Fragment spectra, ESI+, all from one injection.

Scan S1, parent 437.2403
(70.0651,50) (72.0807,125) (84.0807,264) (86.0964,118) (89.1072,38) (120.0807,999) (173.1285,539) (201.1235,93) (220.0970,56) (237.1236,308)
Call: Ion C21H33N4O6+, likely [M+H]+ of C21H32N4O6; structure open. Likely class: Polypeptides. RT 4.1 min.
Peak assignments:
70.0651 = C4H8N+
72.0807 = C4H10N+
84.0807 = C5H10N+
86.0964 = C5H12N+
120.0807 = C8H10N+
173.1285 = C8H17N2O2+
201.1235 = C9H17N2O3+
220.0970 = C12H14NO3+
237.1236 = C12H17N2O3+

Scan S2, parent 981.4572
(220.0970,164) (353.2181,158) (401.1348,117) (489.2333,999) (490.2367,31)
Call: Unknown. RT 4.1 min.

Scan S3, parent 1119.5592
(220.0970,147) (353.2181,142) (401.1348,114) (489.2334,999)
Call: No annotation. RT 4.1 min.

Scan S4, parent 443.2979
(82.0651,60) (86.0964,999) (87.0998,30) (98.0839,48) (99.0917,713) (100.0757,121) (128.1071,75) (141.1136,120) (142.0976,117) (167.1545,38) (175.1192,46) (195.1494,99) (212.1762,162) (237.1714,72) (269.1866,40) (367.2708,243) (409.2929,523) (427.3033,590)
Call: Ion C20H39N6O5+, likely [M+H]+ of C20H38N6O5; structure open. Likely class: Carboxylic acids and derivatives. RT 4.2 min.
Peak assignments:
82.0651 = C5H8N+
86.0964 = C5H12N+
99.0917 = C5H11N2+
100.0757 = C5H10NO+
128.1071 = C7H14NO+
141.1136 = C6H13N4+
142.0976 = C6H12N3O+
175.1192 = C6H15N4O2+
195.1494 = C11H19N2O+
212.1762 = C11H22N3O+
237.1714 = C12H21N4O+
367.2708 = C19H35N4O3+ (loss of CH4N2O2)

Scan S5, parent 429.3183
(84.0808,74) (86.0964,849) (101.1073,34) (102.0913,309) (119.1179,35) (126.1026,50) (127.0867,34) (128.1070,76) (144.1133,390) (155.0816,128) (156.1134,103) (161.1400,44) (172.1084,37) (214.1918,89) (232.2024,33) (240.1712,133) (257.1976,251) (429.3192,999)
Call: Ion C20H41N6O4+, likely [M+H]+ of C20H40N6O4; structure open. Likely class: Carboxylic acids and derivatives. RT 4.1 min.
Peak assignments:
84.0808 = C5H10N+
86.0964 = C5H12N+
101.1073 = C5H13N2+
102.0913 = C5H12NO+
119.1179 = C5H15N2O+
126.1026 = C6H12N3+
127.0867 = C6H11N2O+
128.1070 = C7H14NO+
144.1133 = C6H14N3O+
155.0816 = C7H11N2O2+
156.1134 = C7H14N3O+
161.1400 = C6H17N4O+
172.1084 = C7H14N3O2+
214.1918 = C11H24N3O+
240.1712 = C12H22N3O2+
257.1976 = C12H25N4O2+
429.3192 = precursor
Structure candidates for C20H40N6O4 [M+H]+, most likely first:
Acetyl-leucyl-leucyl-argininol, CC(=O)NC(CC(C)C)C(=O)NC(CC(C)C)C(=O)NC(CO)CCCNC(=N)N 0.19
Acetyl-leucyl-isoleucyl-argininol, CCC(C)C(NC(=O)C(CC(C)C)NC(C)=O)C(=O)NC(CO)CCCNC(=N)N 0.10
not listed 0.71

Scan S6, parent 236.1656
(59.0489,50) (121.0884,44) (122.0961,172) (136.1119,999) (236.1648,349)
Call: Ion formula C14H22NO2+; adduct and structure open. RT 4.1 min.
Peak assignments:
59.0489 = C3H7O+
122.0961 = C8H12N+
136.1119 = C9H14N+
236.1648 = precursor

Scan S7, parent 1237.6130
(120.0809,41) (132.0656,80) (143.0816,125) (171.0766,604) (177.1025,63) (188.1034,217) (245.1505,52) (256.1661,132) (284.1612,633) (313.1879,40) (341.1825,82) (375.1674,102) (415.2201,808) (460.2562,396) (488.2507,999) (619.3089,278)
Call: Ion C58H85N12O18+, likely [2M+H]+ of C29H42N6O9; structure open. This ion alone may not settle the call. RT 4.1 min.
Peak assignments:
120.0809 = C8H10N+
132.0656 = C5H10NO3+
143.0816 = C6H11N2O2+
171.0766 = C7H11N2O3+
177.1025 = C10H13N2O+
188.1034 = C7H14N3O3+
256.1661 = C12H22N3O3+

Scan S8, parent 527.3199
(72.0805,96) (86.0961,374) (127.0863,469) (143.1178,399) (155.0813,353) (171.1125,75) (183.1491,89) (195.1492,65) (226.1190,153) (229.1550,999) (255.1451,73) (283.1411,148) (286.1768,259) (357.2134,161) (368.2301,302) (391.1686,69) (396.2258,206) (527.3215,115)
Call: Ion C24H43N6O7+, likely [M+H]+ of C24H42N6O7; structure open. Likely class: Polypeptides. RT 4.2 min.
Peak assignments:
72.0805 = C4H10N+
86.0961 = C5H12N+
127.0863 = C6H11N2O+
143.1178 = C7H15N2O+
155.0813 = C7H11N2O2+
171.1125 = C8H15N2O2+
183.1491 = C10H19N2O+
195.1492 = C11H19N2O+
226.1190 = C10H16N3O3+
229.1550 = C11H21N2O3+
255.1451 = C11H19N4O3+
283.1411 = C12H19N4O4+
286.1768 = C13H24N3O4+
357.2134 = C16H29N4O5+
368.2301 = C17H30N5O4+
527.3215 = precursor

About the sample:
Sample origin: Burkholderia
Acquired on: Orbitrap ID-X
Study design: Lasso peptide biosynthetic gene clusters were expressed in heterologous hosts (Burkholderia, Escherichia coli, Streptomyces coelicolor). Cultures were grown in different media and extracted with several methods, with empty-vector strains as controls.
Preparation in this study: Culture extracts made by butanol extraction, XAD resin adsorption or methanol pellet extraction; non-targeted LC-MS/MS on an Orbitrap ID-X.
Sample metadata: extract: butanol; method: Orbitrap ID-X LC-MS/MS; medium: 2S4G
Title: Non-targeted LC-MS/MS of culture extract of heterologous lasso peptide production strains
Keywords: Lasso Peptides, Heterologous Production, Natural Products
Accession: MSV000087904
